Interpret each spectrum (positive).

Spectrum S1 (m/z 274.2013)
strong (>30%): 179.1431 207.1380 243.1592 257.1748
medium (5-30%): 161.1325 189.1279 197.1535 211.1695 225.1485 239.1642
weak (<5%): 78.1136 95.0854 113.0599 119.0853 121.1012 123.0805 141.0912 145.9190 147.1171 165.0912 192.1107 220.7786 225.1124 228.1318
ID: Composition C14H28NO4+; not identified further. (p = 1.00). Retention 18.3 min.
Assigned peaks: 121.1012 C9H13+ (C5H15NO4 lost); 161.1325 C12H17+ (C2H11NO4 lost); 179.1431 C12H19O+ (C2H9NO3 lost); 189.1279 C13H17O+ (CH11NO3 lost); 197.1535 C12H21O2+ (C2H7NO2 lost); 207.1380 C13H19O2+ (CH9NO2 lost); 211.1695 C13H23O2+ (CH5NO2 lost); 225.1485 C13H21O3+ (CH7NO lost); 239.1642 C14H23O3+ (H2O + NH3 lost); 243.1592 C13H23O4+ (CH5N lost); 257.1748 C14H25O4+ (NH3 lost)

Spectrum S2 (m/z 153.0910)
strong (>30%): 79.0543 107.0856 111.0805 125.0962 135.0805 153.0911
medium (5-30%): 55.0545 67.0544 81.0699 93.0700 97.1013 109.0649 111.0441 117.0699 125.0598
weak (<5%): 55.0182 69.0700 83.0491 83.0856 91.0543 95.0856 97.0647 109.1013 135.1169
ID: Composition C9H13O2+; not identified further. (p = 1.00). Retention 18.3 min.
Assigned peaks: 55.0545 C4H7+ (C5H6O2 lost); 67.0544 C5H7+ (C4H6O2 lost); 79.0543 C6H7+ (C3H6O2 lost); 81.0699 C6H9+ (C3H4O2 lost); 91.0543 C7H7+ (C2H6O2 lost); 93.0700 C7H9+ (C2H4O2 lost); 97.1013 C7H13+ (C2O2 lost); 107.0856 C8H11+ (CH2O2 lost); 109.0649 C7H9O+ (C2H4O lost); 111.0441 C6H7O2+ (C3H6 lost); 111.0805 C7H11O+ (C2H2O lost); 117.0699 C9H9+ (2 H2O lost); 125.0598 C7H9O2+ (C2H4 lost); 125.0962 C8H13O+ (CO lost); 135.0805 C9H11O+ (H2O lost); 153.0911 precursor

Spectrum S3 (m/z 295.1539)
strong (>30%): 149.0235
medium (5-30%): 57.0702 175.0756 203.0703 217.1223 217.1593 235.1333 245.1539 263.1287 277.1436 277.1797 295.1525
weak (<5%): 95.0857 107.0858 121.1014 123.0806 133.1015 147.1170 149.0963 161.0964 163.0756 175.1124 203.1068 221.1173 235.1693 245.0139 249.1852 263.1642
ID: C16H23O5+; most likely C16H22O5 as [M+H]+. No structure assigned. (p = 0.92). Retention 18.3 min.
Assigned peaks: 57.0702 C4H9+; 107.0858 C8H11+ (C8H12O5 lost); 121.1014 C9H13+ (C7H10O5 lost); 123.0806 C8H11O+ (C8H12O4 lost); 133.1015 C10H13+ (C6H10O5 lost); 147.1170 C11H15+ (C5H8O5 lost); 149.0235 C8H5O3+ (C8H18O2 lost); 161.0964 C11H13O+ (C5H10O4 lost); 175.0756 C11H11O2+ (C5H12O3 lost); 175.1124 C12H15O+ (C4H8O4 lost); 203.1068 C13H15O2+ (C3H8O3 lost); 217.1223 C14H17O2+ (C2H6O3 lost); 217.1593 C15H21O+ (CH2O4 lost); 221.1173 C13H17O3+ (C3H6O2 lost); 235.1333 C14H19O3+ (C2H4O2 lost); 263.1287 C15H19O4+ (CH4O lost); 277.1436 C16H21O4+ (H2O lost); 295.1525 precursor

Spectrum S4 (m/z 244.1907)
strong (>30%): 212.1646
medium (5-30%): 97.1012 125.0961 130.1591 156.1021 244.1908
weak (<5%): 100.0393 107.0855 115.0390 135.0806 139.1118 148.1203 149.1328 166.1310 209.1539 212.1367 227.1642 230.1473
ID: C13H26NO3+; most likely C13H25NO3 as [M+H]+. No structure assigned. (p = 0.95). Retention 18.3 min.
Chance of each structure for C13H25NO3 [M+H]+: 0.24 methyl 4-[bis(2-methylpropyl)amino]-4-oxobutanoate, COC(=O)CCC(=O)N(CC(C)C)CC(C)C; 0.15 CCCCN(CCCC)C(=O)CCC(=O)OC (in silico); 0.61 none of these
Assigned peaks: 97.1012 C7H13+ (C6H13NO3 lost); 100.0393 C4H6NO2+ (C9H20O lost); 115.0390 C5H7O3+ (C8H19N lost); 125.0961 C8H13O+ (C5H13NO2 lost); 130.1591 C8H20N+ (C5H6O3 lost); 156.1021 C8H14NO2+ (C5H12O lost); 212.1646 C12H22NO2+ (CH4O lost); 244.1908 precursor

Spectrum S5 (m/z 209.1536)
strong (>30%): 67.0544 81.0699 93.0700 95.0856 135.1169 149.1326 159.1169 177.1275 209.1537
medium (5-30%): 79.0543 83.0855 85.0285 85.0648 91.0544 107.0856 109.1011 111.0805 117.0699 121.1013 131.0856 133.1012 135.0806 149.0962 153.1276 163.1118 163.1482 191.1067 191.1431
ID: Composition C13H21O2+; not identified further. (p = 1.00). Retention 18.3 min.
Assigned peaks: 67.0544 C5H7+ (C8H14O2 lost); 79.0543 C6H7+ (C7H14O2 lost); 81.0699 C6H9+ (C7H12O2 lost); 83.0855 C6H11+ (C7H10O2 lost); 85.0285 C4H5O2+ (C9H16 lost); 85.0648 C5H9O+ (C8H12O lost); 91.0544 C7H7+ (C6H14O2 lost); 93.0700 C7H9+ (C6H12O2 lost); 95.0856 C7H11+ (C6H10O2 lost); 107.0856 C8H11+ (C5H10O2 lost); 109.1011 C8H13+ (C5H8O2 lost); 111.0805 C7H11O+ (C6H10O lost); 121.1013 C9H13+ (C4H8O2 lost); 131.0856 C10H11+ (C3H10O2 lost); 133.1012 C10H13+ (C3H8O2 lost); 135.0806 C9H11O+ (C4H10O lost); 135.1169 C10H15+ (C3H6O2 lost); 149.0962 C10H13O+ (C3H8O lost); 149.1326 C11H17+ (C2H4O2 lost); 153.1276 C10H17O+ (C3H4O lost); 159.1169 C12H15+ (CH6O2 lost); 163.1118 C11H15O+ (C2H6O lost); 163.1482 C12H19+ (CH2O2 lost); 177.1275 C12H17O+ (CH4O lost); 191.1431 C13H19O+ (H2O lost); 209.1537 precursor

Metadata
Listed for the study as a whole: Synechococcus, environmental samples
MS platform: Q Exactive HF
Preparation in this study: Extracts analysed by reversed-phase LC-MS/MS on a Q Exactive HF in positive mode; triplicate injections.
Sample metadata: method: positive mode LC-MS/MS, Q Exactive HF
Dataset: DOM Interlab-LCMS 2021 - Lab24
Repository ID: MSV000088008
